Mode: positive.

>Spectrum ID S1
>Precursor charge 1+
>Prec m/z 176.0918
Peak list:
[158.0810,28%] C7H12NO3+ (H2O lost)
[153.9557,6%]
[146.9606,7%]
[135.9454,7%]
[128.9506,20%]
[125.0025,4%]
[116.0705,8%] C5H10NO2+ (C2H4O2 lost)
[102.0547,5%] C4H8NO2+ (C3H6O2 lost)
[101.0598,9%] C5H9O2+ (C2H5NO2 lost)
[83.0490,28%] C5H7O+ (C2H7NO3 lost)
[76.0392,100%] C2H6NO2+
[74.0600,6%] C3H8NO+
[55.9346,12%]
[55.0544,54%] C4H7+
END
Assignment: C7H14NO4+; most likely C7H13NO4 as [M+H]+. No structure assigned. Likely class: Carboxylic acids and derivatives. tR 1.3 min.

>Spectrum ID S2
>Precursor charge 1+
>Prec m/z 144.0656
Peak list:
[144.0655,15%] C6H10NO3+ precursor
[116.9717,8%]
[102.1276,4%]
[102.0549,4%] C4H8NO2+ (C2H2O lost)
[98.0964,8%]
[98.0600,54%] C5H8NO+ (CH2O2 lost)
[88.0392,8%] C3H6NO2+ (C3H4O lost)
[84.9595,17%]
[70.0652,8%] C4H8N+ (C2H2O3 lost)
[69.0335,100%] C4H5O+ (C2H5NO2 lost)
END
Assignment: Composition C6H10NO3+; not identified further. tR 1.3 min.
Structure candidates for C6H9NO3 [M+H]+, most likely first: 2-(2-methylprop-2-enoylamino)acetic acid, C=C(C)C(=O)NCC(=O)O (0.12) | 2-Butenoylglycine, CC=CC(=O)NCC(=O)O (0.08) | none of these (0.80)

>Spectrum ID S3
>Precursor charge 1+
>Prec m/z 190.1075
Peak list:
[172.0967,51%] C8H14NO3+ (H2O lost)
[154.0859,4%] C8H12NO2+ (2 H2O lost)
[144.1017,16%] C7H14NO2+ (CH2O2 lost)
[130.0861,4%] C6H12NO2+ (C2H4O2 lost)
[126.0912,14%] C7H12NO+ (CH2O2 + H2O lost)
[115.0753,9%] C6H11O2+ (C2H5NO2 lost)
[102.0913,7%] C5H12NO+ (C3H4O3 lost)
[97.0647,12%] C6H9O+ (C2H7NO3 lost)
[87.0996,5%]
[85.0646,10%] C5H9O+
[84.0807,7%] C5H10N+
[76.0392,78%] C2H6NO2+
[73.0649,5%] C4H9O+
[69.0699,100%] C5H9+
[60.0445,6%] C2H6NO+
END
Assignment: Composition C8H16NO4+; not identified further. Likely class: Carboxylic acids and derivatives. tR 1.3 min.

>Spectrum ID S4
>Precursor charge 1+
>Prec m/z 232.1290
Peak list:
[215.1225,5%]
[215.1024,46%] C9H15N2O4+ (NH3 lost)
[197.0936,4%]
[196.0963,4%]
[174.1271,6%]
[173.0918,49%] C7H13N2O3+ (C2H5NO lost)
[129.1015,5%] C6H13N2O+
[128.0704,77%] C6H10NO2+
[127.0866,71%] C6H11N2O+
[110.0601,6%] C6H8NO+
[107.0490,5%] C7H7O+
[100.0756,16%] C5H10NO+
[86.0962,6%] C5H12N+
[84.0807,100%] C5H10N+
[60.0444,6%] C2H6NO+
END
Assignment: C9H18N3O4+; most likely C9H17N3O4 as [M+H]+. No structure assigned. Likely class: Carboxylic acids and derivatives. tR 1.3 min.
Structure candidates for C9H17N3O4 [M+H]+, most likely first: N-acetylhomocitrulline, CC(=O)NC(CCCCNC(N)=O)C(=O)O (0.48) | none of these (0.52)

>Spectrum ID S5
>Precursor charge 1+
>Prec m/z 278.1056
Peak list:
[278.1055,13%] C11H20NO5S+ precursor
[260.0933,12%]
[242.0836,9%] C11H16NO3S+ (2 H2O lost)
[236.0945,15%] C9H18NO4S+ (C2H2O lost)
[232.0999,8%] C10H18NO3S+ (CH2O2 lost)
[219.0687,21%] C9H15O4S+ (C2H5NO lost)
[218.0842,26%] C9H16NO3S+ (C2H4O2 lost)
[214.0896,12%] C10H16NO2S+ (CH2O2 + H2O lost)
[201.0579,23%] C9H13O3S+ (C2H7NO2 lost)
[172.0788,13%] C8H14NOS+
[164.0372,30%] C5H10NO3S+
[155.0521,19%] C8H11OS+
[154.0682,7%] C8H12NS+
[130.0499,87%] C5H8NO3+
[129.0368,9%] C6H9OS+
[122.0270,46%] C3H8NO2S+
[105.0700,6%] C8H9+
[102.0548,9%] C4H8NO2+
[97.0647,100%] C6H9O+
[91.0541,10%] C7H7+
[88.0393,22%] C3H6NO2+
[84.0443,41%] C4H6NO+
[79.0542,87%] C6H7+
[76.0215,19%] C2H6NS+
[69.0699,16%] C5H9+
[67.0543,8%] C5H7+
[60.0446,7%] C2H6NO+
[56.0497,10%] C3H6N+
END
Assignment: C11H20NO5S+; most likely C11H19NO5S as [M+H]+. No structure assigned. Likely class: Carboxylic acids and derivatives. tR 1.4 min.

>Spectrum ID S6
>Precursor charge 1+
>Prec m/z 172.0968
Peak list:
[172.0967,48%] C8H14NO3+ precursor
[148.9768,11%]
[130.9662,6%]
[126.0912,21%] C7H12NO+ (CH2O2 lost)
[97.0647,7%] C6H9O+ (C2H5NO2 lost)
[89.9397,5%]
[76.0392,61%] C2H6NO2+ (C6H8O lost)
[74.0235,7%] C2H4NO2+ (C6H10O lost)
[69.0699,100%] C5H9+
[60.0446,4%]
END
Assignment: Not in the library, but it fragments like 3,4,5,6-Tetrahydrohippuric acid (O=C(O)C=NC(=O)C1CCCCC1) offset by -12.0000 = -C. So [M+H]+ of C8H13NO3. The scaffold is a hypothesis. May be an in-source fragment of S3. tR 1.4 min.

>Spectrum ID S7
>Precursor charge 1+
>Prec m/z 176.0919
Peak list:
[158.9615,5%]
[158.0812,27%] C7H12NO3+ (H2O lost)
[153.9559,9%]
[146.9615,26%]
[141.0547,8%] C7H9O3+ (H2O + NH3 lost)
[135.9456,28%]
[130.1229,12%]
[130.0649,5%]
[128.9507,59%]
[125.0024,6%]
[116.0701,21%] C5H10NO2+ (C2H4O2 lost)
[116.0631,5%]
[114.9716,7%]
[107.9504,8%]
[106.9920,6%]
[102.0546,5%] C4H8NO2+ (C3H6O2 lost)
[95.0489,11%] C6H7O+ (CH7NO3 lost)
[90.9476,9%]
[89.9398,5%]
[88.9682,9%]
[83.0490,41%] C5H7O+ (C2H7NO3 lost)
[76.0392,100%] C2H6NO2+
[74.0598,6%] C3H8NO+
[72.9370,6%]
[70.0651,5%] C4H8N+
[55.9346,35%]
[55.0545,49%] C4H7+
END
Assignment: C7H14NO4+; most likely C7H13NO4 as [M+H]+. No structure assigned. Likely class: Carboxylic acids and derivatives. tR 1.4 min.

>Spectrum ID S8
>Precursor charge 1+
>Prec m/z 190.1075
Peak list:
[172.0966,58%] C8H14NO3+ (H2O lost)
[144.1017,16%] C7H14NO2+ (CH2O2 lost)
[126.0913,17%] C7H12NO+ (CH2O2 + H2O lost)
[115.0752,9%] C6H11O2+ (C2H5NO2 lost)
[102.0912,7%] C5H12NO+ (C3H4O3 lost)
[97.0647,10%] C6H9O+ (C2H7NO3 lost)
[87.0996,5%]
[86.0962,6%] C5H12N+
[85.0647,10%] C5H9O+
[84.0807,7%] C5H10N+
[76.0392,77%] C2H6NO2+
[73.0648,4%] C4H9O+
[69.0699,100%] C5H9+
[60.0445,5%] C2H6NO+
END
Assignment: Composition C8H16NO4+; not identified further. Likely class: Carboxylic acids and derivatives. tR 1.4 min.

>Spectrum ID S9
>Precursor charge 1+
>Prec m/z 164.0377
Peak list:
[118.0321,11%] C4H8NOS+ (CH2O2 lost)
[90.0371,7%] C3H8NS+ (C2H2O3 lost)
[76.0392,100%] C2H6NO2+ (C3H4OS lost)
[61.0108,87%] C2H5S+
[55.9345,5%]
END
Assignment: Composition C5H10NO3S+; not identified further. Likely class: Carboxylic acids and derivatives. tR 1.4 min.

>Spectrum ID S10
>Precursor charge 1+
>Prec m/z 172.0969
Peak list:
[172.0966,44%] C8H14NO3+ precursor
[148.9770,9%]
[130.9663,5%]
[126.0913,21%] C7H12NO+ (CH2O2 lost)
[97.0647,6%] C6H9O+ (C2H5NO2 lost)
[89.9399,6%]
[76.0392,58%] C2H6NO2+ (C6H8O lost)
[74.0235,4%] C2H4NO2+ (C6H10O lost)
[69.0699,100%] C5H9+
[60.0445,5%]
END
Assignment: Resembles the [M+H]+ spectrum of 3,4,5,6-Tetrahydrohippuric acid (O=C(O)C=NC(=O)C1CCCCC1, m/z 184.0968); the precursor differs by -C. Formula C8H13NO3, [M+H]+. The link is tentative. May be an in-source fragment of S8. tR 1.4 min.

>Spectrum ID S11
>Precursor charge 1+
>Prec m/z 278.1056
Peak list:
[278.1053,14%] C11H20NO5S+ precursor
[260.0938,9%]
[242.0842,8%] C11H16NO3S+ (2 H2O lost)
[236.0949,14%] C9H18NO4S+ (C2H2O lost)
[232.0994,9%] C10H18NO3S+ (CH2O2 lost)
[219.0680,16%] C9H15O4S+ (C2H5NO lost)
[218.0843,25%] C9H16NO3S+ (C2H4O2 lost)
[214.0902,10%] C10H16NO2S+ (CH2O2 + H2O lost)
[201.0576,23%] C9H13O3S+ (C2H7NO2 lost)
[172.0789,11%] C8H14NOS+
[164.0374,25%] C5H10NO3S+
[162.0213,8%] C5H8NO3S+
[155.0525,14%] C8H11OS+
[154.0685,9%] C8H12NS+
[147.0471,9%] C6H11O2S+
[130.0499,87%] C5H8NO3+
[129.0369,9%] C6H9OS+
[122.0270,41%] C3H8NO2S+
[105.0005,7%] C3H5O2S+
[101.0056,7%] C4H5OS+
[97.0648,100%] C6H9O+
[88.0392,17%] C3H6NO2+
[84.0444,38%] C4H6NO+
[79.0542,87%] C6H7+
[76.0215,20%] C2H6NS+
[69.0699,16%] C5H9+
[67.0542,8%] C5H7+
[60.0446,9%] C2H6NO+
END
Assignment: C11H20NO5S+; most likely C11H19NO5S as [M+H]+. No structure assigned. Likely class: Carboxylic acids and derivatives. tR 1.4 min.

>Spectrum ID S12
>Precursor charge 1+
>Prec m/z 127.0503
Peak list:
[127.0501,100%] C5H7N2O2+ precursor
[110.0236,33%] C5H4NO2+ (NH3 lost)
[109.1012,2%]
[109.0397,10%] C5H5N2O+ (H2O lost)
[109.0283,7%]
[85.0649,2%]
[85.0283,3%]
[84.0444,10%] C4H6NO+ (HNCO lost)
[82.0287,4%] C4H4NO+ (CH3NO lost)
[81.0697,8%]
[81.0450,1%] C4H5N2+ (CH2O2 lost)
[81.0335,4%]
[79.0543,2%]
[56.0496,3%] C3H6N+ (C2HNO2 lost)
[54.0341,3%] C3H4N+ (C2H3NO2 lost)
[53.0389,2%]
END
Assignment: C5H6N2O2, [M+H]+: Thymine or an isomer (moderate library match). c1(O)ncc(C)c(O)n1. Belongs to Organoheterocyclic compounds / Diazines. tR 1.4 min.

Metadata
Sample origin: Mus musculus
MS platform: Q Exactive
Study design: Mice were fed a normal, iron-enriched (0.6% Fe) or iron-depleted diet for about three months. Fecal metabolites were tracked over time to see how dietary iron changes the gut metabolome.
Treatment: normal chow diet (control)
Extract: methanol-water (4:1)
Material: feces
Time: day 61
Health: healthy
Method: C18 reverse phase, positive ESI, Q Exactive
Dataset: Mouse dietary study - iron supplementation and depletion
Tags: Dietary study, iron, metals
